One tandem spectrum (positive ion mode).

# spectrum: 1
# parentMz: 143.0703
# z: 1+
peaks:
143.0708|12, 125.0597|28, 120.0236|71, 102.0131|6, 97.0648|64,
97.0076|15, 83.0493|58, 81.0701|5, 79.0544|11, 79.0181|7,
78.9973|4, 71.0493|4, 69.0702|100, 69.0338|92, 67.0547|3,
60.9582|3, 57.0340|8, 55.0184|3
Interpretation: Ion formula C7H11O3+; adduct and structure open. Confidence 1.00. RT = 516 s.
Peaks: 143.0708 precursor; 125.0597 C7H9O2+ loss of H2O; 97.0648 C6H9O+ loss of CH2O2; 83.0493 C5H7O+ loss of C2H4O2; 81.0701 C6H9+ loss of CH2O3; 79.0544 C6H7+ loss of CH2O2 + H2O; 79.0181 C5H3O+ loss of C2H8O2; 71.0493 C4H7O+ loss of C3H4O2; 69.0702 C5H9+ loss of C2H2O3; 69.0338 C4H5O+ loss of C3H6O2; 57.0340 C3H5O+ loss of C4H6O2

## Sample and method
MS platform: Q Exactive
Study design: Benchmarking dataset of NIH natural product library plates pooled and run on a Q Exactive. Runs vary in in-source fragmentation energy and MS2 collision energy. No biological groups are compared.
Material: NIH natural products library pooled plates 8, 10, 18, 20, 28
Method: ddMS2 collision energy 20 eV with in-source fragmentation
Run type: standard
Dataset: IIN - Benchmarking dataset - NIH Natural Products - Dilutions and in-source fragmentation experiments
